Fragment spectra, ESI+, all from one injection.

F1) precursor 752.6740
strong (>30%): 752.679 [C46H90NO6+ (precursor)]
medium (5-30%): 453.394 [C28H53O4+] 479.409 [C30H55O4+] 481.427 [C30H57O4+] 493.425 [C31H57O4+] 495.438 507.438 [C32H59O4+] 509.465 521.454 [C33H61O4+] 535.474 [C34H63O4+] 551.497 563.504 [C36H67O4+ (loss of C10H23NO2)] 577.522 [C37H69O4+ (loss of C9H21NO2)]
weak (<5%): 467.409 [C29H55O4+]
-> [M+NH4]+ of TG 43:1, C46H86O6 (rule-based lipid annotation). RT 584 s.

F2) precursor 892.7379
strong (>30%): 892.741 [C57H98NO6+ (precursor)]
medium (5-30%): 595.473 [C39H63O4+] 597.489 [C39H65O4+] 599.502 [C39H67O4+] 619.530 [C39H71O5+] 875.712 [C57H95O6+ (loss of NH3)]
weak (<5%): 337.275 [C21H37O3+] 571.474 [C37H63O4+] 573.488 [C37H65O4+] 577.517 [C37H69O4+] 593.455 [C39H61O4+] 593.515 [C37H69O5+] 621.490 [C41H65O4+] 857.707 [C57H93O5+ (loss of H2O + NH3)]
-> Lipid: TG 54:8 (C57H94O6, [M+NH4]+). RT 585 s.

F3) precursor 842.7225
strong (>30%): 545.455 [C35H61O4+] 547.471 [C35H63O4+] 597.487 [C39H65O4+] 842.719 [C53H96NO6+ (precursor)]
medium (5-30%): 543.439 [C35H59O4+] 571.471 [C37H63O4+] 573.487 [C37H65O4+] 599.502 [C39H67O4+] 825.695 [C53H93O6+ (loss of NH3)]
weak (<5%): 261.220 [C18H29O+] 263.237 337.273 601.519 807.681
-> Level 3: TG 50:5 | C53H92O6 | [M+NH4]+. RT 588 s.

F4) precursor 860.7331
strong (>30%): 549.486 [C35H65O4+] 860.730 [C53H98NO7+ (precursor)]
medium (5-30%): 551.501 [C35H67O4+] 575.503 [C37H67O4+] 577.519 [C37H69O4+] 843.706 [C53H95O7+ (loss of NH3)]
weak (<5%): 313.270 547.469 573.494 587.468 [C37H63O5+] 589.487 601.515 825.688 847.677
-> C53H98NO7+; most likely C53H94O7 as [M+NH4]+. No structure assigned. Confidence 0.98. RT 588 s.

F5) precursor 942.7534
strong (>30%): 942.754 [C61H100NO6+ (precursor)]
medium (5-30%): 597.486 [C39H65O4+] 621.485 [C41H65O4+] 623.501 [C41H67O4+] 925.727 [C61H97O6+ (loss of NH3)]
weak (<5%): 201.165 [C15H21+] 267.209 [C20H27+] 285.222 [C20H29O+] 337.273 [C21H37O3+] 339.289 [C21H39O3+] 645.486 [C43H65O4+] 647.503 [C43H67O4+] 649.513 907.734
-> [M+NH4]+ of TG 58:11, C61H96O6 (rule-based lipid annotation). RT 589 s.

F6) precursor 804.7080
strong (>30%): 804.704 [C50H94NO6+ (precursor)]
medium (5-30%): 507.440 [C32H59O4+] 522.521 533.456 [C34H61O4+] 545.456 [C35H61O4+] 559.468 561.486 [C36H65O4+] 587.503 [C38H67O4+]
weak (<5%): 505.424 [C32H57O4+] 519.438 [C33H59O4+] 540.532 [C34H70NO3+] 547.471 [C35H63O4+] 786.765 787.674
-> Ion formula C50H94NO6+; adduct and structure open. Likely class: Glycerolipids. Confidence 0.98. RT 590 s.

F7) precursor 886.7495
strong (>30%): 575.503 [C37H67O4+] 577.517 [C37H69O4+] 886.746 [C55H100NO7+ (precursor)]
medium (5-30%): 869.721 [C55H97O7+ (loss of NH3)]
weak (<5%): 573.485 599.504 613.480 [C39H65O5+] 851.707
-> Ion formula probably C55H100NO7+. RT 590 s.

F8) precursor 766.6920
strong (>30%): 467.410 [C29H55O4+] 493.426 [C31H57O4+] 521.456 [C33H61O4+] 549.488 [C35H65O4+] 577.519 [C37H69O4+ (loss of C10H23NO2)] 766.690 [C47H92NO6+ (precursor)]
medium (5-30%): 495.441 [C31H59O4+] 523.472 [C33H63O4+]
weak (<5%): 465.394 551.503 749.665
-> triacylglycerol; TG 44:1; C47H88O6; [M+NH4]+. RT 592 s.

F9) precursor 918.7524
strong (>30%): 918.752 [C59H100NO6+ (precursor)]
medium (5-30%): 573.488 [C37H65O4+] 597.487 [C39H65O4+] 599.503 [C39H67O4+] 621.487 [C41H65O4+] 623.503 [C41H67O4+] 901.727 [C59H97O6+ (loss of NH3)]
weak (<5%): 311.246 337.274 [C21H37O3+] 571.472 [C37H63O4+] 619.470 [C41H63O4+] 619.527 [C39H71O5+] 625.518 [C41H69O4+] 647.501 [C43H67O4+]
-> [M+NH4]+ of TG 56:9, C59H96O6 (rule-based lipid annotation). RT 594 s.

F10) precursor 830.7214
strong (>30%): 830.721 [C52H96NO6+ (precursor)]
medium (5-30%): 533.456 [C34H61O4+] 535.470 [C34H63O4+] 559.471 [C36H63O4+] 571.470 [C37H63O4+] 573.487 [C37H65O4+] 813.696 [C52H93O6+ (loss of NH3)]
weak (<5%): 531.438 [C34H59O4+] 545.457 [C35H61O4+] 561.487 [C36H65O4+] 575.503 [C37H67O4+] 585.483 599.498 601.518 [C39H69O4+]
-> Lipid: TG 49:4 (C52H92O6, [M+NH4]+). RT 595 s.

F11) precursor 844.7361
strong (>30%): 547.471 [C35H63O4+] 573.487 [C37H65O4+] 599.504 [C39H67O4+] 844.735 [C53H98NO6+ (precursor)]
medium (5-30%): 545.457 [C35H61O4+] 601.518 [C39H69O4+] 827.711 [C53H95O6+ (loss of NH3)]
weak (<5%): 263.237 311.256 549.486 575.502 809.701 842.022
-> Level 3: TG 50:4 | C53H94O6 | [M+NH4]+. RT 597 s.

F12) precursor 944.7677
strong (>30%): 944.769 [C61H102NO6+ (precursor)]
medium (5-30%): 599.504 [C39H67O4+] 623.503 [C41H67O4+] 647.501 [C43H67O4+] 927.739 [C61H99O6+ (loss of NH3)]
weak (<5%): 203.180 269.227 [C20H29+] 311.238 [C22H31O+] 337.274 [C21H37O3+] 597.486 [C39H65O4+] 621.486 625.520 [C41H69O4+] 645.489 [C43H65O4+] 649.520 [C43H69O4+]
-> Lipid: TG 58:10 (C61H98O6, [M+NH4]+). RT 598 s.

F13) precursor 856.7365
strong (>30%): 856.737 [C54H98NO6+ (precursor)]
medium (5-30%): 559.470 [C36H63O4+] 561.486 [C36H65O4+] 597.487 [C39H65O4+] 599.499 601.518 [C39H69O4+] 839.711 [C54H95O6+ (loss of NH3)]
weak (<5%): 535.471 [C34H63O4+] 557.455 [C36H61O4+] 563.504 [C36H67O4+] 571.468 575.501 [C37H67O4+] 585.489 [C38H65O4+] 838.799
-> [M+NH4]+ of TG 51:5, C54H94O6 (rule-based lipid annotation). RT 600 s.

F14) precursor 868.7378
strong (>30%): 868.736 [C55H98NO6+ (precursor)]
medium (5-30%): 547.471 [C35H63O4+] 549.487 [C35H65O4+] 571.472 [C37H63O4+] 573.486 [C37H65O4+] 575.501 [C37H67O4+] 595.471 [C39H63O4+] 597.485 [C39H65O4+] 601.517 [C39H69O4+] 851.710 [C55H95O6+ (loss of NH3)]
weak (<5%): 521.455 [C33H61O4+] 569.456 [C37H61O4+] 599.502 [C39H67O4+] 623.502 [C41H67O4+]
-> [M+NH4]+ of TG 52:6, C55H94O6 (rule-based lipid annotation). RT 600 s.

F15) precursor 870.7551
strong (>30%): 571.471 [C37H63O4+] 573.485 [C37H65O4+] 575.501 [C37H67O4+] 597.487 [C39H65O4+] 599.501 [C39H67O4+] 853.726 [C55H97O6+ (loss of NH3)] 870.750 [C55H100NO6+ (precursor)]
medium (5-30%): 261.222 [C18H29O+] 263.237 [C18H31O+] 601.516 [C39H69O4+] 835.718 [C55H95O5+ (loss of H2O + NH3)] 867.955
weak (<5%): 311.259 337.274 [C21H37O3+]
-> triacylglycerol; TG 52:5; C55H96O6; [M+NH4]+. RT 603 s.

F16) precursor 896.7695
strong (>30%): 597.487 [C39H65O4+] 599.501 [C39H67O4+] 601.517 [C39H69O4+] 879.741 [C57H99O6+ (loss of NH3)] 896.766 [C57H102NO6+ (precursor)]
medium (5-30%): 861.731 [C57H97O5+ (loss of H2O + NH3)]
weak (<5%): 261.221 263.237 [C18H31O+] 337.274 550.491 551.494 573.486 625.515 893.881
-> [M+NH4]+ of TG 54:6, C57H98O6 (rule-based lipid annotation). RT 605 s.

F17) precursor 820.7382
strong (>30%): 521.456 [C33H61O4+] 547.471 [C35H63O4+] 549.487 [C35H65O4+] 575.503 [C37H67O4+] 820.735 [C51H98NO6+ (precursor)]
medium (5-30%): 523.471 [C33H63O4+] 577.518 [C37H69O4+] 603.535 [C39H71O4+] 803.710 [C51H95O6+ (loss of NH3)]
weak (<5%): 237.222 818.104
-> Lipid: TG 48:2 (C51H94O6, [M+NH4]+). RT 607 s.

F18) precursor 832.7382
strong (>30%): 832.738 [C52H98NO6+ (precursor)]
medium (5-30%): 533.457 [C34H61O4+] 535.472 [C34H63O4+] 537.487 [C34H65O4+] 547.472 [C35H63O4+] 559.471 [C36H63O4+] 561.487 [C36H65O4+] 573.486 [C37H65O4+] 575.503 [C37H67O4+] 587.502 [C38H67O4+]
weak (<5%): 549.487 [C35H65O4+] 563.505 [C36H67O4+] 601.514 815.711 [C52H95O6+ (loss of NH3)]
-> triacylglycerol; TG 49:3; C52H94O6; [M+NH4]+. RT 608 s.

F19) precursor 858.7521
strong (>30%): 561.488 [C36H65O4+] 858.752 [C54H100NO6+ (precursor)]
medium (5-30%): 559.470 [C36H63O4+] 563.502 [C36H67O4+] 573.487 [C37H65O4+] 585.486 [C38H65O4+] 587.503 [C38H67O4+] 599.503 [C39H67O4+] 601.519 [C39H69O4+] 841.725 [C54H97O6+ (loss of NH3)]
weak (<5%): 571.469 575.499 589.518 823.716 [C54H95O5+ (loss of H2O + NH3)]
-> triacylglycerol; TG 51:4; C54H96O6; [M+NH4]+. RT 610 s.

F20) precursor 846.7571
strong (>30%): 547.470 [C35H63O4+] 549.485 [C35H65O4+] 573.485 [C37H65O4+] 575.500 [C37H67O4+] 601.516 [C39H69O4+] 829.727 [C53H97O6+ (loss of NH3)] 846.751 [C53H100NO6+ (precursor)]
medium (5-30%): 263.238 [C18H31O+] 551.505 [C35H67O4+] 577.517 [C37H69O4+] 603.533 [C39H71O4+] 811.716 [C53H95O5+ (loss of H2O + NH3)] 844.036
weak (<5%): 313.274 [C19H37O3+]
-> Level 3: TG 50:3 | C53H96O6 | [M+NH4]+. RT 613 s.

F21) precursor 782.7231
strong (>30%): 509.458 [C32H61O4+] 523.472 [C33H63O4+] 537.493 [C34H65O4+] 782.724 [C48H96NO6+ (precursor)]
medium (5-30%): 184.074 495.437 551.497 565.526
weak (<5%): 125.002 239.236 481.431 593.558 599.485 723.491
-> [M+NH4]+ of TG 45:0, C48H92O6 (rule-based lipid annotation). RT 615 s.

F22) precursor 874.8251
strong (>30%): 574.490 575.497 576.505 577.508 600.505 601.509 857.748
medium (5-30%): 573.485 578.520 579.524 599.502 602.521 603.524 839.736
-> Unassigned. RT 618 s.

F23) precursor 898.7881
strong (>30%): 599.499 601.515 603.531 881.755 [C57H101O6+ (loss of NH3)] 898.780 [C57H104NO6+ (precursor)]
medium (5-30%): 261.221 [C18H29O+] 263.236 [C18H31O+] 339.288 [C21H39O3+] 575.502 [C37H67O4+] 597.486 [C39H65O4+] 625.517 [C41H69O4+] 627.533 [C41H71O4+] 863.747 [C57H99O5+ (loss of H2O + NH3)] 895.896
-> Lipid: TG 54:5 (C57H100O6, [M+NH4]+). Only the total of carbons and double bonds is known. RT 619 s.

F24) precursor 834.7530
strong (>30%): 537.488 [C34H65O4+] 561.488 [C36H65O4+] 575.504 [C37H67O4+] 834.755 [C52H100NO6+ (precursor)]
medium (5-30%): 535.472 [C34H63O4+] 549.487 [C35H65O4+] 563.503 [C36H67O4+] 577.519 [C37H69O4+] 589.516 [C38H69O4+]
weak (<5%): 313.273 547.470 [C35H63O4+] 551.501 603.535 817.722
-> [M+NH4]+ of TG 49:2, C52H96O6 (rule-based lipid annotation). RT 620 s.

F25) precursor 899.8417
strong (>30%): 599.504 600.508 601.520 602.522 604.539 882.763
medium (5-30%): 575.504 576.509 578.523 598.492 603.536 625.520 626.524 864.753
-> Unassigned. RT 620 s.

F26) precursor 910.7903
strong (>30%): 910.786 [C58H104NO6+ (precursor)]
medium (5-30%): 589.520 [C38H69O4+] 892.845 893.760 [C58H101O6+ (loss of NH3)]
weak (<5%): 563.505 [C36H67O4+] 577.517 [C37H69O4+] 591.535 [C38H71O4+] 611.503 [C40H67O4+] 612.609 [C42H78NO+] 613.517 [C40H69O4+] 623.504 [C41H67O4+] 625.517 [C41H69O4+] 630.616 [C42H80NO2+] 637.518 [C42H69O4+]
-> Lipid: TG 55:6 (C58H100O6, [M+NH4]+). RT 621 s.

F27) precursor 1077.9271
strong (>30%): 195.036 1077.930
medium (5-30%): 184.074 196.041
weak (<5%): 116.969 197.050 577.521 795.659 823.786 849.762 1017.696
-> Unassigned. RT 622 s.

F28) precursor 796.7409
strong (>30%): 523.472 [C33H63O4+] 551.504 [C35H67O4+] 796.738 [C49H98NO6+ (precursor)]
medium (5-30%): 495.441 [C31H59O4+]
weak (<5%): 579.533 [C37H71O4+]
-> [M+NH4]+ of TG 46:0, C49H94O6 (rule-based lipid annotation). RT 623 s.

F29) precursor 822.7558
strong (>30%): 523.470 [C33H63O4+] 549.485 [C35H65O4+] 551.502 [C35H67O4+] 577.516 [C37H69O4+] 822.751 [C51H100NO6+ (precursor)]
medium (5-30%): 521.455 [C33H61O4+]
weak (<5%): 211.206 239.237 265.253 547.727 605.547 805.727 [C51H97O6+ (loss of NH3)] 820.111
-> Lipid: TG 48:1 (C51H96O6, [M+NH4]+). RT 623 s.

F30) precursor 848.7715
strong (>30%): 549.485 [C35H65O4+] 551.504 [C35H67O4+] 575.501 [C37H67O4+] 577.516 603.532 [C39H71O4+] 848.766 [C53H102NO6+ (precursor)]
medium (5-30%): 265.253 [C18H33O+] 831.744 [C53H99O6+ (loss of NH3)] 846.045
weak (<5%): 237.221 239.237 313.274 547.728 573.656
-> Lipid: TG 50:2 (C53H98O6, [M+NH4]+). RT 623 s.

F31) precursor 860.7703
strong (>30%): 561.488 [C36H65O4+] 563.504 [C36H67O4+] 860.768 [C54H102NO6+ (precursor)]
medium (5-30%): 573.488 [C37H65O4+] 575.503 [C37H67O4+] 587.504 [C38H67O4+] 589.519 [C38H69O4+] 601.518 [C39H69O4+] 603.535 [C39H71O4+] 843.739 [C54H99O6+ (loss of NH3)]
weak (<5%): 549.485 [C35H65O4+] 565.517 [C36H69O4+] 577.517 [C37H69O4+] 842.831
-> Level 3: TG 51:3 | C54H98O6 | [M+NH4]+. RT 623 s.

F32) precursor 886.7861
strong (>30%): 886.787 [C56H104NO6+ (precursor)]
medium (5-30%): 587.502 [C38H67O4+] 589.519 [C38H69O4+] 591.532 [C38H71O4+] 599.504 [C39H67O4+] 601.518 [C39H69O4+] 868.847 869.759 [C56H101O6+ (loss of NH3)]
weak (<5%): 563.503 [C36H67O4+] 565.521 [C36H69O4+] 575.503 [C37H67O4+] 603.534 [C39H71O4+] 613.518 [C40H69O4+] 851.743
-> Level 3: TG 53:4 | C56H100O6 | [M+NH4]+. RT 626 s.

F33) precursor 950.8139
strong (>30%): 950.816 [C61H108NO6+ (precursor)]
medium (5-30%): 601.518 [C39H69O4+] 603.533 [C39H71O4+] 651.533 [C43H71O4+] 653.550 [C43H73O4+] 933.789 [C61H105O6+ (loss of NH3)]
weak (<5%): 313.255 [C22H33O+] 339.288 [C21H39O3+] 575.502 [C37H67O4+] 604.534 605.541 629.547 [C41H73O4+] 649.519 [C43H69O4+] 677.549 [C45H73O4+]
-> Level 3: TG 58:7 | C61H104O6 | [M+NH4]+. RT 626 s.

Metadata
Run type: pooled QC
Method: positive mode
Dataset: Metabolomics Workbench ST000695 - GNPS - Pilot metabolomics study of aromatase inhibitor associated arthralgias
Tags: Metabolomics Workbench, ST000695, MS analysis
